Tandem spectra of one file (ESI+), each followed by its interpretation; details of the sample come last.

{"id": "S1", "charge": "1+", "prec_mz": 478.2655, "mz": [73.0290, 85.0289, 93.0703, 97.0288, 107.0858, 115.0392, 121.1014, 133.0496, 145.0495, 149.1325], "intensity": [46, 40, 40, 32, 56, 33, 36, 33, 32, 100], "ion": ["C3H5O2+", "C4H5O2+", "C7H9+", "C5H5O2+", "C8H11+", "C5H7O3+", "C9H13+", "C5H9O4+", "C6H9O4+", "C11H17+"]}
Result: Level 3: related to the [M+NH4]+ ion of [(1S,5R)-6,6-Dimethylbicyclo[3.1.1]hept-2-en-2-yl]methyl 6-O-alpha-L-arabinopyranosyl-beta-D-glucopyranoside, CC1(C)C2CC=C(COC3OC(COC4OCC(O)C(O)C4O)C(O)C(O)C3O)C1C2, with +CH2 (+14.0157 Da). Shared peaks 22, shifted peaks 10. Ion C22H40NO10+, neutral C22H36O10. Most simply one more CH2 (methylated form or homolog), position undetermined. The formula is firmer than the structure. Retention 331 s.

{"id": "S2", "charge": "1+", "prec_mz": 559.2394, "mz": [109.0288, 127.0391, 147.1170, 169.1219, 187.0599, 193.1226, 211.1324, 217.1222, 235.1326, 253.1431], "intensity": [29, 100, 23, 24, 33, 44, 44, 62, 76, 59], "ion": ["C6H5O2+", "", "C11H15+", "C10H17O2+", "C8H11O5+", "C12H17O2+", "C12H19O3+", "C14H17O2+", "C14H19O3+", "C14H21O4+"]}
Result: Composition C26H39O13+; not identified further. Confidence 0.99. Retention 330 s.

{"id": "S3", "charge": "1+", "prec_mz": 559.2394, "mz": [109.0286, 127.0391, 147.1167, 175.1122, 187.0599, 193.1220, 211.1328, 217.1223, 235.1329, 253.1433], "intensity": [49, 100, 30, 31, 31, 58, 59, 74, 84, 66], "ion": ["C6H5O2+", "", "C11H15+", "C12H15O+", "C8H11O5+", "C12H17O2+", "C12H19O3+", "C14H17O2+", "C14H19O3+", "C14H21O4+"]}
Result: Composition C26H39O13+; not identified further. Confidence 0.99. Retention 312 s.

{"id": "S4", "charge": "1+", "prec_mz": 433.2076, "mz": [95.0859, 121.0649, 127.0388, 169.1227, 189.1278, 193.1224, 211.1329, 217.1224, 235.1329, 253.1432], "intensity": [22, 25, 28, 29, 22, 40, 52, 92, 100, 87], "ion": ["C7H11+", "C8H9O+", "", "C10H17O2+", "C13H17O+", "C12H17O2+", "C12H19O3+", "C14H17O2+", "C14H19O3+", "C14H21O4+"]}
Result: Ion C20H33O10+, likely [M+H]+ of C20H32O10; structure open. Confidence 0.78. Retention 319 s.

{"id": "S5", "charge": "1+", "prec_mz": 559.2396, "mz": [99.0445, 109.0288, 127.0392, 169.1224, 187.0602, 193.1221, 211.1328, 217.1225, 235.1328, 253.1434], "intensity": [22, 34, 100, 26, 37, 40, 48, 65, 63, 54], "ion": ["C5H7O2+", "C6H5O2+", "", "C10H17O2+", "C8H11O5+", "C12H17O2+", "C12H19O3+", "C14H17O2+", "C14H19O3+", "C14H21O4+"]}
Result: Composition C26H39O13+; not identified further. Confidence 0.99. Retention 318 s.

{"id": "S6", "charge": "1+", "prec_mz": 559.2388, "mz": [109.0288, 127.0391, 147.1166, 169.1226, 187.0600, 193.1225, 211.1328, 217.1223, 235.1328, 253.1433], "intensity": [37, 100, 21, 23, 30, 49, 45, 68, 71, 64], "ion": ["C6H5O2+", "", "C11H15+", "C10H17O2+", "C8H11O5+", "C12H17O2+", "C12H19O3+", "C14H17O2+", "C14H19O3+", "C14H21O4+"]}
Result: Composition C26H39O13+; not identified further. Confidence 0.99. Retention 329 s.

{"id": "S7", "charge": "1+", "prec_mz": 415.1968, "mz": [127.0391, 147.1170, 169.1223, 175.1122, 193.1226, 211.1327, 217.1224, 235.1325, 253.1434, 415.1927], "intensity": [61, 30, 36, 29, 49, 64, 100, 95, 56, 34], "ion": ["", "C11H15+", "C10H17O2+", "C12H15O+", "C12H17O2+", "C12H19O3+", "C14H17O2+", "C14H19O3+", "C14H21O4+", "C20H31O9+ precursor"]}
Result: Composition C20H31O9+; not identified further. Confidence 1.00. Retention 322 s.

{"id": "S8", "charge": "1+", "prec_mz": 559.2396, "mz": [109.0287, 127.0392, 147.1167, 169.1221, 187.0603, 193.1223, 211.1328, 217.1222, 235.1331, 253.1430], "intensity": [31, 100, 26, 23, 33, 46, 43, 66, 70, 63], "ion": ["C6H5O2+", "", "C11H15+", "C10H17O2+", "C8H11O5+", "C12H17O2+", "C12H19O3+", "C14H17O2+", "C14H19O3+", "C14H21O4+"]}
Result: Composition C26H39O13+; not identified further. Confidence 0.99. Retention 314 s.

{"id": "S9", "charge": "1+", "prec_mz": 475.2545, "mz": [85.0290, 127.0391, 145.0495, 179.1431, 265.1805, 277.1800, 283.1903, 295.1903, 313.2007, 475.2564], "intensity": [23, 10, 15, 23, 17, 9, 100, 40, 34, 15], "ion": ["C4H5O2+", "", "C6H9O4+", "C12H19O+", "C16H25O3+", "C17H25O3+", "C16H27O4+", "C17H27O4+", "C17H29O5+", "C23H39O10+ precursor"]}
Result: Tentative composition C23H39O10+. Confidence 0.51. Retention 330 s.

{"id": "S10", "charge": "1+", "prec_mz": 433.2071, "mz": [95.0861, 121.0652, 127.0388, 169.1225, 193.1226, 211.1329, 217.1224, 229.1441, 235.1325, 253.1429], "intensity": [22, 23, 26, 36, 43, 65, 94, 21, 100, 85], "ion": ["C7H11+", "C8H9O+", "", "C10H17O2+", "C12H17O2+", "C12H19O3+", "C14H17O2+", "C12H21O4+", "C14H19O3+", "C14H21O4+"]}
Result: Ion C20H33O10+, likely [M+H]+ of C20H32O10; structure open. Confidence 0.78. Retention 330 s.

{"id": "S11", "charge": "1+", "prec_mz": 559.2396, "mz": [81.0339, 109.0288, 127.0391, 169.1224, 187.0602, 193.1221, 211.1329, 217.1222, 235.1329, 253.1434], "intensity": [23, 37, 100, 24, 40, 50, 42, 74, 81, 61], "ion": ["C5H5O+", "C6H5O2+", "", "C10H17O2+", "C8H11O5+", "C12H17O2+", "C12H19O3+", "C14H17O2+", "C14H19O3+", "C14H21O4+"]}
Result: Composition C26H39O13+; not identified further. Confidence 0.99. Retention 324 s.

{"id": "S12", "charge": "1+", "prec_mz": 520.2762, "mz": [109.0651, 125.0962, 133.1012, 135.0806, 143.1067, 149.1326, 167.1431, 191.1430, 209.1536, 219.1744], "intensity": [17, 19, 28, 17, 32, 23, 100, 65, 44, 41], "ion": ["C7H9O+", "C8H13O+", "C10H13+", "C9H11O+", "C8H15O2+", "C11H17+", "C11H19O+", "C13H19O+", "C13H21O2+", "C15H23O+"]}
Result: Ion C24H42NO11+, likely [M+NH4]+ of C24H38O11; structure open. Confidence 0.93. Retention 324 s.

{"id": "S13", "charge": "1+", "prec_mz": 559.2394, "mz": [81.0340, 109.0287, 127.0391, 187.0604, 189.1275, 193.1223, 211.1328, 217.1225, 235.1326, 253.1431], "intensity": [24, 32, 100, 35, 25, 54, 51, 80, 80, 70], "ion": ["C5H5O+", "C6H5O2+", "", "C8H11O5+", "C13H17O+", "C12H17O2+", "C12H19O3+", "C14H17O2+", "C14H19O3+", "C14H21O4+"]}
Result: Composition C26H39O13+; not identified further. Confidence 0.99. Retention 319 s.

{"id": "S14", "charge": "1+", "prec_mz": 559.2396, "mz": [81.0341, 109.0288, 127.0391, 147.1166, 187.0597, 193.1222, 211.1328, 217.1226, 235.1330, 253.1437], "intensity": [26, 45, 100, 33, 42, 54, 51, 76, 77, 65], "ion": ["C5H5O+", "C6H5O2+", "", "C11H15+", "C8H11O5+", "C12H17O2+", "C12H19O3+", "C14H17O2+", "C14H19O3+", "C14H21O4+"]}
Result: Composition C26H39O13+; not identified further. Confidence 0.99. Retention 321 s.

{"id": "S15", "charge": "1+", "prec_mz": 476.2500, "mz": [119.0857, 133.1012, 135.1169, 175.1481, 193.1587], "intensity": [6, 50, 8, 100, 68], "ion": ["C9H11+", "C10H13+", "C10H15+", "C13H19+", "C13H21O+"]}
Result: Ion C22H38NO10+, likely [M+NH4]+ of C22H34O10; structure open. Confidence 0.96. Retention 326 s.
Candidates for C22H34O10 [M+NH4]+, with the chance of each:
CC1=CC(=O)CC(C)(C)C1CCC(C)OC1OC(COC(=O)CC(=O)O)C(O)C(O)C1O: 0.26
none of these: 0.74

{"id": "S16", "charge": "1+", "prec_mz": 522.2919, "mz": [71.0499, 115.0394, 121.1014, 133.0498, 137.0962, 175.1481, 193.1588, 211.1697, 334.6677, 475.2545], "intensity": [20, 5, 47, 6, 97, 5, 100, 9, 4, 5], "ion": ["C4H7O+", "C5H7O3+", "C9H13+", "C5H9O4+", "C9H13O+", "C13H19+", "C13H21O+", "C13H23O2+", "", "C23H39O10+ loss of CH5NO"]}
Result: Ion C24H44NO11+, likely [M+NH4]+ of C24H40O11; structure open. Confidence 0.97. Retention 316 s.

{"id": "S17", "charge": "1+", "prec_mz": 559.2391, "mz": [109.0288, 127.0391, 147.1172, 169.1223, 187.0602, 193.1225, 211.1331, 217.1223, 235.1329, 253.1433], "intensity": [28, 100, 22, 21, 33, 39, 40, 70, 68, 57], "ion": ["C6H5O2+", "", "C11H15+", "C10H17O2+", "C8H11O5+", "C12H17O2+", "C12H19O3+", "C14H17O2+", "C14H19O3+", "C14H21O4+"]}
Result: Composition C26H39O13+; not identified further. Confidence 0.99. Retention 310 s.

{"id": "S18", "charge": "1+", "prec_mz": 559.2397, "mz": [109.0287, 127.0392, 147.1168, 175.1116, 187.0597, 193.1225, 211.1324, 217.1224, 235.1326, 253.1434], "intensity": [29, 100, 29, 29, 33, 47, 52, 58, 82, 58], "ion": ["C6H5O2+", "", "C11H15+", "C12H15O+", "C8H11O5+", "C12H17O2+", "C12H19O3+", "C14H17O2+", "C14H19O3+", "C14H21O4+"]}
Result: Composition C26H39O13+; not identified further. Confidence 0.99. Retention 326 s.

{"id": "S19", "charge": "1+", "prec_mz": 522.2921, "mz": [71.0498, 121.1014, 133.1012, 135.1165, 137.0961, 149.1329, 175.1482, 193.1587, 211.1690], "intensity": [17, 49, 3, 2, 100, 2, 5, 75, 3], "ion": ["C4H7O+", "C9H13+", "", "", "C9H13O+", "", "C13H19+", "C13H21O+", ""]}
Result: Ion C24H44NO11+, likely [M+NH4]+ of C24H40O11; structure open. Confidence 0.97. Retention 314 s.

{"id": "S20", "charge": "1+", "prec_mz": 559.2394, "mz": [81.0341, 109.0287, 127.0391, 175.1118, 187.0601, 193.1224, 211.1329, 217.1222, 235.1325, 253.1431], "intensity": [24, 38, 100, 26, 32, 49, 49, 68, 85, 75], "ion": ["C5H5O+", "C6H5O2+", "", "C12H15O+", "C8H11O5+", "C12H17O2+", "C12H19O3+", "C14H17O2+", "C14H19O3+", "C14H21O4+"]}
Result: Composition C26H39O13+; not identified further. Confidence 0.99. Retention 315 s.

{"id": "S21", "charge": "1+", "prec_mz": 502.2657, "mz": [69.0342, 85.0289, 87.0446, 97.0288, 115.0392, 127.0390, 133.0496, 145.0495, 150.0762, 173.1325], "intensity": [9, 10, 18, 21, 57, 5, 51, 9, 8, 100], "ion": ["C4H5O+", "C4H5O2+", "C4H7O2+", "C5H5O2+", "C5H7O3+", "", "C5H9O4+", "C6H9O4+", "C5H12NO4+", "C13H17+"]}
Result: Ion C24H40NO10+, likely [M+NH4]+ of C24H36O10; structure open. Confidence 0.99. Retention 331 s.

{"id": "S22", "charge": "1+", "prec_mz": 522.2921, "mz": [71.0498, 119.0858, 121.1014, 133.1013, 135.1170, 137.0962, 175.1482, 181.1586, 193.1588, 211.1692], "intensity": [17, 3, 50, 5, 4, 100, 29, 4, 92, 7], "ion": ["C4H7O+", "", "C9H13+", "C10H13+", "", "C9H13O+", "C13H19+", "", "C13H21O+", "C13H23O2+"]}
Result: Ion C24H44NO11+, likely [M+NH4]+ of C24H40O11; structure open. Confidence 0.97. Retention 313 s.

{"id": "S23", "charge": "1+", "prec_mz": 559.2398, "mz": [81.0340, 109.0288, 127.0391, 169.1222, 187.0602, 193.1225, 211.1330, 217.1222, 235.1328, 253.1435], "intensity": [28, 42, 100, 26, 39, 48, 41, 70, 77, 75], "ion": ["C5H5O+", "C6H5O2+", "", "C10H17O2+", "C8H11O5+", "C12H17O2+", "C12H19O3+", "C14H17O2+", "C14H19O3+", "C14H21O4+"]}
Result: Composition C26H39O13+; not identified further. Confidence 0.99. Retention 316 s.

{"id": "S24", "charge": "1+", "prec_mz": 559.2393, "mz": [109.0288, 127.0392, 147.1168, 187.0605, 193.1225, 211.1331, 217.1223, 235.1331, 253.1433, 379.1749], "intensity": [33, 100, 28, 28, 52, 49, 59, 69, 71, 24], "ion": ["C6H5O2+", "", "C11H15+", "C8H11O5+", "C12H17O2+", "C12H19O3+", "C14H17O2+", "C14H19O3+", "C14H21O4+", "C20H27O7+"]}
Result: Composition C26H39O13+; not identified further. Confidence 0.99. Retention 325 s.

{"id": "S25", "charge": "1+", "prec_mz": 481.2053, "mz": [109.1018, 133.1010, 135.1163, 175.1472, 245.0637, 287.0373, 289.0529, 395.2008, 437.2141, 481.2038], "intensity": [2, 4, 2, 2, 7, 2, 86, 2, 22, 100], "ion": ["", "C10H13+", "", "", "C8H14NaO7+", "", "C9H14NaO9+", "", "C21H34NaO8+ loss of CO2", "C22H34NaO10+ precursor"]}
Result: Ion C22H34NaO10+, likely [M+Na]+ of C22H34O10; structure open. Confidence 0.95. Retention 327 s.
Candidates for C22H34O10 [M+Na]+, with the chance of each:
CC1=CC(O)CC(C)(C)C1C=CC(C)OC1OC(COC(=O)CC(=O)O)C(O)C(O)C1O (in silico): 0.10
CC1=C(C=CC(C)O)C(C)(C)CC(OC2OC(COC(=O)CC(=O)O)C(O)C(O)C2O)C1 (in silico): 0.04
none of these: 0.86

{"id": "S26", "charge": "1+", "prec_mz": 559.2392, "mz": [109.0288, 127.0391, 147.1169, 169.1222, 187.0601, 193.1224, 211.1328, 217.1223, 235.1328, 253.1433], "intensity": [40, 100, 28, 28, 34, 46, 50, 74, 77, 58], "ion": ["C6H5O2+", "", "C11H15+", "C10H17O2+", "C8H11O5+", "C12H17O2+", "C12H19O3+", "C14H17O2+", "C14H19O3+", "C14H21O4+"]}
Result: Composition C26H39O13+; not identified further. Confidence 0.99. Retention 309 s.

{"id": "S27", "charge": "1+", "prec_mz": 559.2397, "mz": [109.0287, 127.0392, 147.1171, 169.1224, 187.0599, 193.1224, 211.1326, 217.1225, 235.1328, 253.1431], "intensity": [32, 100, 27, 30, 36, 52, 50, 67, 76, 57], "ion": ["C6H5O2+", "", "C11H15+", "C10H17O2+", "C8H11O5+", "C12H17O2+", "C12H19O3+", "C14H17O2+", "C14H19O3+", "C14H21O4+"]}
Result: Composition C26H39O13+; not identified further. Confidence 0.99. Retention 320 s.

{"id": "S28", "charge": "1+", "prec_mz": 559.2397, "mz": [109.0287, 127.0390, 147.1172, 175.1116, 187.0604, 193.1220, 211.1328, 217.1223, 235.1327, 253.1436], "intensity": [37, 100, 26, 28, 36, 46, 48, 79, 73, 72], "ion": ["C6H5O2+", "", "C11H15+", "C12H15O+", "C8H11O5+", "C12H17O2+", "C12H19O3+", "C14H17O2+", "C14H19O3+", "C14H21O4+"]}
Result: Composition C26H39O13+; not identified further. Confidence 0.99. Retention 323 s.

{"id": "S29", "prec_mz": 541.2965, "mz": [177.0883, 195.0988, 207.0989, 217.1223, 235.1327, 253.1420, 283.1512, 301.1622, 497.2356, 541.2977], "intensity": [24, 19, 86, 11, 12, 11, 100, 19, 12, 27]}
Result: Unknown. Retention 325 s.

{"id": "S30", "charge": "1+", "prec_mz": 502.2656, "mz": [69.0343, 125.0962, 127.0395, 153.0909, 163.1481, 173.1328, 177.0547, 178.0581, 191.1431, 209.1537], "intensity": [6, 6, 3, 3, 4, 5, 4, 3, 52, 100], "ion": ["C4H5O+", "C8H13O+", "", "", "C12H19+", "C13H17+", "", "", "C13H19O+", "C13H21O2+"]}
Result: Ion C24H40NO10+, likely [M+NH4]+ of C24H36O10; structure open. Confidence 0.98. Retention 317 s.

{"id": "S31", "charge": "1+", "prec_mz": 674.3762, "mz": [127.0392, 147.1169, 189.1274, 207.1380, 211.1326, 217.1219, 235.1335, 253.1432, 397.1858, 415.1975], "intensity": [14, 21, 100, 15, 17, 30, 42, 67, 20, 17], "ion": ["", "C11H15+", "C13H17O+", "C13H19O2+", "C12H19O3+", "C14H17O2+", "C14H19O3+", "C14H21O4+", "C20H29O8+", "C20H31O9+"]}
Result: Ion C33H56NO13+, likely [M+NH4]+ of C33H52O13; structure open. Confidence 0.94. Retention 323 s.

{"id": "S32", "charge": "1+", "prec_mz": 577.2497, "mz": [109.0287, 127.0391, 169.1223, 175.1116, 193.1222, 211.1328, 217.1224, 235.1329, 253.1432, 397.1859], "intensity": [27, 50, 29, 28, 48, 69, 78, 100, 94, 28], "ion": ["C6H5O2+", "", "C10H17O2+", "C12H15O+", "C12H17O2+", "C12H19O3+", "C14H17O2+", "C14H19O3+", "C14H21O4+", "C20H29O8+"]}
Result: Tentative composition C26H41O14+. Confidence 0.82. Retention 309 s.

{"id": "S33", "charge": "1+", "prec_mz": 415.1972, "mz": [127.0391, 143.0704, 147.1169, 169.1225, 175.1111, 193.1225, 211.1329, 217.1226, 235.1330, 253.1435], "intensity": [82, 43, 51, 47, 35, 63, 68, 98, 100, 56], "ion": ["", "C7H11O3+", "C11H15+", "C10H17O2+", "C12H15O+", "C12H17O2+", "C12H19O3+", "C14H17O2+", "C14H19O3+", "C14H21O4+"]}
Result: Composition C20H31O9+; not identified further. Confidence 1.00. Retention 313 s.

{"id": "S34", "charge": "1+", "prec_mz": 457.2078, "mz": [69.0342, 85.0289, 123.1173, 125.0962, 127.0391, 153.0907, 163.1478, 173.1323, 191.1430, 209.1537], "intensity": [15, 9, 6, 13, 11, 7, 6, 12, 92, 100], "ion": ["C4H5O+", "C4H5O2+", "C9H15+", "C8H13O+", "", "C9H13O2+", "C12H19+", "C13H17+", "C13H19O+", "C13H21O2+"]}
Result: Composition C22H33O10+; not identified further. Confidence 0.99. Retention 317 s.

{"id": "S35", "charge": "1+", "prec_mz": 559.2395, "mz": [109.0286, 127.0391, 147.1171, 175.1117, 187.0602, 193.1222, 211.1330, 217.1222, 235.1329, 253.1431], "intensity": [31, 100, 24, 25, 32, 58, 47, 70, 76, 62], "ion": ["C6H5O2+", "", "C11H15+", "C12H15O+", "C8H11O5+", "C12H17O2+", "C12H19O3+", "C14H17O2+", "C14H19O3+", "C14H21O4+"]}
Result: Composition C26H39O13+; not identified further. Confidence 0.99. Retention 311 s.

{"id": "S36", "charge": "1+", "prec_mz": 545.1642, "mz": [127.0394, 145.0280, 175.0390, 177.0547, 207.0650, 221.0818, 317.0847, 465.6778, 490.4948, 545.1637], "intensity": [5, 7, 16, 79, 78, 8, 18, 6, 5, 100], "ion": ["", "C9H5O2+", "C10H7O3+", "C10H9O3+", "C11H11O4+", "C12H13O4+", "", "", "", "C27H29O12+ precursor"]}
Result: Composition C27H29O12+; not identified further. Confidence 0.99. Retention 330 s.

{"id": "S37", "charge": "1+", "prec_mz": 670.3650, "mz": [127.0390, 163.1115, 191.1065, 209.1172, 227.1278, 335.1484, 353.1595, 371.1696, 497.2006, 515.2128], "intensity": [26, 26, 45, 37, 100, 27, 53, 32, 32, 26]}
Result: Unassigned. Retention 323 s.

{"id": "S38", "charge": "1+", "prec_mz": 415.1971, "mz": [121.0650, 127.0392, 143.0701, 147.1168, 169.1224, 193.1222, 211.1329, 217.1225, 235.1330, 253.1430], "intensity": [32, 77, 33, 30, 47, 70, 66, 100, 95, 60], "ion": ["C8H9O+", "", "C7H11O3+", "C11H15+", "C10H17O2+", "C12H17O2+", "C12H19O3+", "C14H17O2+", "C14H19O3+", "C14H21O4+"]}
Result: Composition C20H31O9+; not identified further. Confidence 1.00. Retention 316 s.

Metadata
Source: Dischidia major
Instrument: Orbitrap Fusion
Material: leaf
Setting: botanical garden, adult live plants
Project: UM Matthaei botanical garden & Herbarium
Tags: Plant peptides
